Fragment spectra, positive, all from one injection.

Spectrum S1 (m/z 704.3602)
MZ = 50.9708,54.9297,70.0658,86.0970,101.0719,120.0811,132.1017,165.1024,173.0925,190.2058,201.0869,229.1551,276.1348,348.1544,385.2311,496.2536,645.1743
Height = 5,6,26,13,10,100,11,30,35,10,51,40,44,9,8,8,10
ion = -,-,C4H8N+,C5H12N+,C4H9N2O+,C8H10N+,C6H14NO2+,C9H13N2O+,C7H13N2O3+,-,C8H13N2O4+,C11H21N2O3+,C14H18N3O3+,-,-,-,-
Identity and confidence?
C33H50N7O10+; most likely C33H49N7O10 as [M+H]+. No structure assigned. Confidence 0.95. tR 185 s.

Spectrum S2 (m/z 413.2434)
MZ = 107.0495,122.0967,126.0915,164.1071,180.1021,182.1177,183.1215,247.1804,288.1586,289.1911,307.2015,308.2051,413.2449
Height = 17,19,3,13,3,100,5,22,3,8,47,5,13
ion = C7H7O+,C8H12N+,-,C10H14NO+,-,C10H16NO2+,-,C15H23N2O+,-,C17H25N2O2+,C17H27N2O3+,-,C24H33N2O4+ precursor
What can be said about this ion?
Tentative composition C24H33N2O4+. Confidence 0.79. tR 187 s.

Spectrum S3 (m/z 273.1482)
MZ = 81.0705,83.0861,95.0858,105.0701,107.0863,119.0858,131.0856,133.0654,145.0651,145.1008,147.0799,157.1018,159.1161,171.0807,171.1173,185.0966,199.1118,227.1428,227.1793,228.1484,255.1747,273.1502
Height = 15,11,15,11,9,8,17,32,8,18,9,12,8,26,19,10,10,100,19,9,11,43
ion = C6H9+,C6H11+,C7H11+,C8H9+,C8H11+,C9H11+,C10H11+,C9H9O+,C10H9O+,C11H13+,C10H11O+,C12H13+,C12H15+,C12H11O+,C13H15+,C13H13O+ (C4H8O2 lost),C14H15O+ (C3H6O2 lost),C16H19O+ (CH2O2 lost),-,-,-,C17H21O3+ precursor
Which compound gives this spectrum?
C17H21O3+; most likely C17H20O3 as [M+H]+. No structure assigned. Confidence 0.82. tR 189 s.
Possible structures for C17H20O3 [M+H]+ (probability): CC1(C(=O)O)CCCC2(C)c3ccccc3C(=O)CC12, p=0.12; CC12CCC3c4ccc(O)cc4CCC3C1COC2=O, p=0.11; none of these, p=0.77

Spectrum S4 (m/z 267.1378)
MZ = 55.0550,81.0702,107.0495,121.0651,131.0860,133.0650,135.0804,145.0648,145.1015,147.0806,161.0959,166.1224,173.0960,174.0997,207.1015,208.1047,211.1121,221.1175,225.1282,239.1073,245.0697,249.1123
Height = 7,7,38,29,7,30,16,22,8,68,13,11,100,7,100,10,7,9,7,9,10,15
ion = C4H7+,C6H9+,C7H7O+,C8H9O+,C10H11+,C9H9O+,C9H11O+,C10H9O+,C11H13+,C10H11O+,C11H13O+,-,C12H13O+ (C6H6O lost),-,-,-,C15H15O+ (C3H4O lost),-,C16H17O+ (C2H2O lost),C16H15O2+ (C2H4 lost),-,-
Identity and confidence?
The ion is C18H19O2+. Confidence 1.00. tR 192 s.
Possible structures for C18H18O2 [M+H]+ (probability): C=CCc1ccc2c(c1)C(C)C(c1ccc(O)cc1)O2, p=0.22; Dienestrol, CC=C(C(=CC)c1ccc(O)cc1)c1ccc(O)cc1, p=0.03; none of these, p=0.75

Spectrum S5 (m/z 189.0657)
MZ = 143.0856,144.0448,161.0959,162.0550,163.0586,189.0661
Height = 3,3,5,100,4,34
ion = -,-,-,C9H8NO2+ (HCN lost),-,C10H9N2O2+ precursor
What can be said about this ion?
C10H9N2O2+; most likely C10H8N2O2 as [M+H]+. No structure assigned. Confidence 0.99. tR 199 s.
Possible structures for C10H8N2O2 [M+H]+ (probability): 4-oxo-1H-quinoline-2-carboxamide, NC(=O)c1cc(=O)c2ccccc2[nH]1, p=0.09; 8-hydroxyquinoline-2-carboxamide, NC(=O)c1ccc2cccc(O)c2n1, p=0.07; none of these, p=0.84

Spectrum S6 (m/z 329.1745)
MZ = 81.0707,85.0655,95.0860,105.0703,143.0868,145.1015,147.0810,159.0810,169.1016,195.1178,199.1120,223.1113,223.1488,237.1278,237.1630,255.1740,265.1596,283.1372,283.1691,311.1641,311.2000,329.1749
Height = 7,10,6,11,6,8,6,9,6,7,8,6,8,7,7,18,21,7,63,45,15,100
ion = C6H9+,C5H9O+,C7H11+,C8H9+,-,C11H13+,C10H11O+,C11H11O+,C13H13+,C15H15+,C14H15O+,C16H15O+,C17H19+,C17H17O+ (C3H8O3 lost),-,C18H23O+ (C2H2O3 lost),C19H21O+ (CH2O2 + H2O lost),-,C19H23O2+ (CH2O2 lost),C20H23O3+ (H2O lost),-,C20H25O4+ precursor
Which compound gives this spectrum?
The ion is C20H25O4+. Confidence 1.00. tR 205 s.

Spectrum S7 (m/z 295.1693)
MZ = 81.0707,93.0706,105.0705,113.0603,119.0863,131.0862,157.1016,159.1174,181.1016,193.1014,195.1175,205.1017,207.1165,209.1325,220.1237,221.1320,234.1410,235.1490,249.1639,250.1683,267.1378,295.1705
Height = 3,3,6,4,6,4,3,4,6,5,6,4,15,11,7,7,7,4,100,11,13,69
ion = -,-,C8H9+,C6H9O2+,C9H11+,C10H11+,-,-,C14H13+,C15H13+,C15H15+,-,C16H15+ (C4H8O2 lost),C16H17+ (C4H6O2 lost),-,C17H17+ (C3H6O2 lost),-,-,C19H21+ (CH2O2 lost),-,C18H19O2+ (C2H4 lost),C20H23O2+ precursor
Identity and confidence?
The ion is C20H23O2+. Confidence 1.00. tR 209 s.

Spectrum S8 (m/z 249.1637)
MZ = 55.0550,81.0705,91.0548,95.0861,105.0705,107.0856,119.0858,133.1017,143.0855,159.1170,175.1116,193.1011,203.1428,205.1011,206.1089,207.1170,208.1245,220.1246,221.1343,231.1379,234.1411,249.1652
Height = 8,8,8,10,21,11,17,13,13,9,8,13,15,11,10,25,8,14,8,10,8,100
ion = C4H7+,C6H9+,C7H7+,C7H11+,C8H9+,C8H11+,C9H11+,C10H13+,C11H11+,C12H15+ (C7H6 lost),-,C15H13+ (C4H8 lost),-,C16H13+ (C3H8 lost),C16H14+•,C16H15+ (C3H6 lost),C16H16+•,C17H16+•,-,-,C18H18+•,C19H21+ precursor
Annotation?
Tentative composition C19H21+. Confidence 0.88. Co-elutes with S7, which gives this ion as a fragment: possibly formed in the source. tR 209 s.

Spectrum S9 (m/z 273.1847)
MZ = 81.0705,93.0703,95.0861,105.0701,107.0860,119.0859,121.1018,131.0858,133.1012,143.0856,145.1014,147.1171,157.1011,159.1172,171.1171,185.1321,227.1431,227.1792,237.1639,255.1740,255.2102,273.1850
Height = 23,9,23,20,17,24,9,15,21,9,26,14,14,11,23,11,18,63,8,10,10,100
ion = C6H9+,C7H9+,C7H11+,C8H9+,C8H11+,C9H11+,C9H13+,C10H11+,C10H13+,C11H11+,C11H13+,C11H15+,C12H13+,C12H15+,C13H15+,C14H17+ (C4H8O2 lost),C16H19O+ (C2H6O lost),C17H23+ (CH2O2 lost),C18H21+ (2 H2O lost),C18H23O+ (H2O lost),-,C18H25O2+ precursor
Which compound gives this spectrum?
The ion is C18H25O2+. Confidence 1.00. tR 221 s.

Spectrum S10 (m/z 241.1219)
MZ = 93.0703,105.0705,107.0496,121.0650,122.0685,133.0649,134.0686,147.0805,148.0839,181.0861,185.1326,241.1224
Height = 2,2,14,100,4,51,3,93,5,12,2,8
ion = -,-,C7H7O+,C8H9O+,-,C9H9O+,-,C10H11O+ (C6H6O lost),-,-,-,C16H17O2+ precursor
Annotation?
The ion is C16H17O2+. Confidence 1.00. tR 225 s.

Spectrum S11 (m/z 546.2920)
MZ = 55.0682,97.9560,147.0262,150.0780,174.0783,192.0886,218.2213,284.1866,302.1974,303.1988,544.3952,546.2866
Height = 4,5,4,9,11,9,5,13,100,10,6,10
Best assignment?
Unknown. tR 226 s.

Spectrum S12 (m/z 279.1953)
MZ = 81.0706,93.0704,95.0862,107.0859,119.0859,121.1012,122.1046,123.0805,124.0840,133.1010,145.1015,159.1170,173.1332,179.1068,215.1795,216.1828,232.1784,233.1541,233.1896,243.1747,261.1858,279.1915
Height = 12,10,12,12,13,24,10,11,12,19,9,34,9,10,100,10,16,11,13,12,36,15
ion = C6H9+,C7H9+,C7H11+,C8H11+,C9H11+,C9H13+,-,C8H11O+,-,C10H13+,C11H13+,C12H15+,C13H17+,C11H15O2+,C16H23+ (CH2O2 + H2O lost),-,-,C15H21O2+ (C2H6O lost),C16H25O+ (CH2O2 lost),C17H23O+ (2 H2O lost),C17H25O2+ (H2O lost),-
What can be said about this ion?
C17H27O3+; most likely C17H26O3 as [M+H]+. No structure assigned. Confidence 0.74. tR 227 s.

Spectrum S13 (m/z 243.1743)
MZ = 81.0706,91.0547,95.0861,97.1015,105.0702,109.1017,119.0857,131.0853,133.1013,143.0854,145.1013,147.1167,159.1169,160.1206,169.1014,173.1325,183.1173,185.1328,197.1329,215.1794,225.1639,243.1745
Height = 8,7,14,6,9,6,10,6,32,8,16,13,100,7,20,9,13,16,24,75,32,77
ion = C6H9+,C7H7+,C7H11+,C7H13+,C8H9+,C8H13+,C9H11+,C10H11+,C10H13+,C11H11+,C11H13+ (C6H10O lost),C11H15+ (C6H8O lost),C12H15+ (C5H8O lost),-,C13H13+ (C4H10O lost),C13H17+ (C4H6O lost),C14H15+ (C3H8O lost),C14H17+ (C3H6O lost),C15H17+ (C2H6O lost),C16H23+ (CO lost),C17H21+ (H2O lost),C17H23O+ precursor
Best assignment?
The ion is C17H23O+. Confidence 1.00. tR 227 s.

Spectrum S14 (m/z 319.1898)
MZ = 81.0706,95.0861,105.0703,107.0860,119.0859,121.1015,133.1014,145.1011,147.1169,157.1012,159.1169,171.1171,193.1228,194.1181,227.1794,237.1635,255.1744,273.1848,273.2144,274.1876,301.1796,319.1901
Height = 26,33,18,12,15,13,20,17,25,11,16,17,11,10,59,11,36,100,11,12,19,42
ion = C6H9+,C7H11+,C8H9+,C8H11+,C9H11+,C9H13+,C10H13+,C11H13+,C11H15+,C12H13+,C12H15+,C13H15+,C12H17O2+,-,C17H23+ (C2H4O4 lost),C18H21+ (CH6O4 lost),C18H23O+ (CH2O2 + H2O lost),C18H25O2+ (CH2O2 lost),-,-,C19H25O3+ (H2O lost),C19H27O4+ precursor
Identity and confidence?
C19H27O4+; most likely C19H26O4 as [M+H]+. No structure assigned. Confidence 0.93. tR 237 s.

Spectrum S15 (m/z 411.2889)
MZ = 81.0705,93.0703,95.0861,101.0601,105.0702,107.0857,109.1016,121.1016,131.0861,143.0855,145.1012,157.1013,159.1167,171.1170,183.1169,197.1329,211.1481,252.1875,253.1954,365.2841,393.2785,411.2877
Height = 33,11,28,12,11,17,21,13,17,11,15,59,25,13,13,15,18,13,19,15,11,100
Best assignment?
No annotation. tR 240 s.

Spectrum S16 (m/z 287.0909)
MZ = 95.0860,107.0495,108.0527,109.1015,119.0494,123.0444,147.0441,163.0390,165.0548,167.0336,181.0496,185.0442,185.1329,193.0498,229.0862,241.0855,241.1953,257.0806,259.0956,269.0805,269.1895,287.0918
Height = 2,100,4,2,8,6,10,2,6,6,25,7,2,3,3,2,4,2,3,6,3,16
ion = -,C7H7O+,-,-,C8H7O+,C7H7O2+,C9H7O2+,-,C9H9O3+,C8H7O4+,C9H9O4+,C8H9O5+,-,-,-,-,-,-,-,C16H13O4+ (H2O lost),-,C16H15O5+ precursor
What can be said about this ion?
C16H15O5+; most likely C16H14O5 as [M+H]+. No structure assigned. Confidence 0.87. tR 243 s.

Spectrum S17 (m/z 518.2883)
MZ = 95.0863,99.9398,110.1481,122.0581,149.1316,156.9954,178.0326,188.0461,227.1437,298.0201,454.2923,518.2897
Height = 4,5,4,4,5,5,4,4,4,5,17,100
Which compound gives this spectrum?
No confident match or formula. tR 244 s.

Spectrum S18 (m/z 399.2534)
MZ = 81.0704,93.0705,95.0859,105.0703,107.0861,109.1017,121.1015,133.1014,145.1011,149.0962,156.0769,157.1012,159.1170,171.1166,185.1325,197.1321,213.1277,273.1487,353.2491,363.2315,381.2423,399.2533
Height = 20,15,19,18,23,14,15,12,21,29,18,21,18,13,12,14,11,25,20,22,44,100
ion = C6H9+,C7H9+,C7H11+,C8H9+,C8H11+,C8H13+,C9H13+,C10H13+,C11H13+,C10H13O+,-,C12H13+,C12H15+,C13H15+,C14H17+,C15H17+,C15H17O+,C17H21O3+,C24H33O2+ (CH2O2 lost),C25H31O2+ (2 H2O lost),C25H33O3+ (H2O lost),C25H35O4+ precursor
What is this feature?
Tentative composition C25H35O4+. Confidence 0.78. tR 250 s.

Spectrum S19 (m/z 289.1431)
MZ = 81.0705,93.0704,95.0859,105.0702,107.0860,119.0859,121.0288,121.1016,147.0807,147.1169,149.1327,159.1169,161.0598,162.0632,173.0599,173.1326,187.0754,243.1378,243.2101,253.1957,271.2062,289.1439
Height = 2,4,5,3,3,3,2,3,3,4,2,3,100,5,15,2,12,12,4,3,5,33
ion = -,-,C7H11+,-,-,-,-,-,-,C11H15+,-,-,C10H9O2+,-,C11H9O2+,-,C12H11O2+,C16H19O2+ (CH2O2 lost),-,-,-,C17H21O4+ precursor
Best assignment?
The ion is C17H21O4+. Confidence 1.00. tR 261 s.

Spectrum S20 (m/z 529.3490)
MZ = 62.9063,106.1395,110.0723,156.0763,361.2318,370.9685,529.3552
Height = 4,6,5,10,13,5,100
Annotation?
No annotation. tR 267 s.

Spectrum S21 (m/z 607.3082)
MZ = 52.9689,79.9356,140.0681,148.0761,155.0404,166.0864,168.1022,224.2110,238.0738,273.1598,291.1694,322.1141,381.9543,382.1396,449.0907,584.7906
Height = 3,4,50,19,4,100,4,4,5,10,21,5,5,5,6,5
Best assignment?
Not annotated. tR 269 s.

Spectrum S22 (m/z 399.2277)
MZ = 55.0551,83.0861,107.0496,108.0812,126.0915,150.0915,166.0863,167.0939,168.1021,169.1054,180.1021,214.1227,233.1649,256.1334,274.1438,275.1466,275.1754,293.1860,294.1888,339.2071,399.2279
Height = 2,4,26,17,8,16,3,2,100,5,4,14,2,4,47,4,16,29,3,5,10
ion = -,C6H11+,C7H7O+,C7H10N+,C7H12NO+,C9H12NO+,-,-,C9H14NO2+,-,C10H14NO2+,C14H16NO+,-,-,C16H20NO3+,-,C16H23N2O2+,C16H25N2O3+,-,C21H27N2O2+ (C2H4O2 lost),C23H31N2O4+ precursor
Which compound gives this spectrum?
C23H31N2O4+; most likely C23H30N2O4 as [M+H]+. No structure assigned. Confidence 0.84. tR 275 s.

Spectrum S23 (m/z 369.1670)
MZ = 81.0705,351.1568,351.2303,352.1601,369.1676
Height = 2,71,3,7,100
ion = -,C20H24NaO4+ (H2O lost),-,-,C20H26NaO5+ precursor
Identity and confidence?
C20H26NaO5+; most likely C20H26O5 as [M+Na]+. No structure assigned. Confidence 0.97. tR 275 s.

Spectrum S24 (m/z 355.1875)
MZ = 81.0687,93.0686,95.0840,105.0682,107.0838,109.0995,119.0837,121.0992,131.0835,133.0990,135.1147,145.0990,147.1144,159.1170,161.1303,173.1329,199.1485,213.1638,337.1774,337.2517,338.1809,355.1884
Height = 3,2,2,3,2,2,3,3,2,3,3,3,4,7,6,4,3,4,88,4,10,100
ion = -,-,-,-,-,-,-,-,-,-,-,-,-,C12H15+,-,C13H17+,-,-,C20H26NaO3+ (H2O lost),-,-,C20H28NaO4+ precursor
Identity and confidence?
C20H28NaO4+; most likely C20H28O4 as [M+Na]+. No structure assigned. Confidence 0.96. tR 276 s.

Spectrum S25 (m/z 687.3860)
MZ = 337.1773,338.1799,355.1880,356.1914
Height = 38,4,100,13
ion = C20H26NaO3+,-,C20H28NaO4+,-
Best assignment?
The ion is C40H56NaO8+. Confidence 0.96. tR 277 s.

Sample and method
Source: Rattus norvegicus
Instrument: Q Exactive
Preparation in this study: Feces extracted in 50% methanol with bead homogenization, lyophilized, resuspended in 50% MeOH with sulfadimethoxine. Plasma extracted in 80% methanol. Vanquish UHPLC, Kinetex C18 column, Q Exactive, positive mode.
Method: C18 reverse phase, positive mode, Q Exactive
Extract: methanol-water methanol-water (1:1)
Latitude and longitude as deposited: 42.06 N, 87.67 W
Strain: Sprague Dawley
Time: time point 2
Material: feces
Treatment: prebiotic diet (GOS and polydextrose)
Study: ONR Primary - Stool and Plasma
Repository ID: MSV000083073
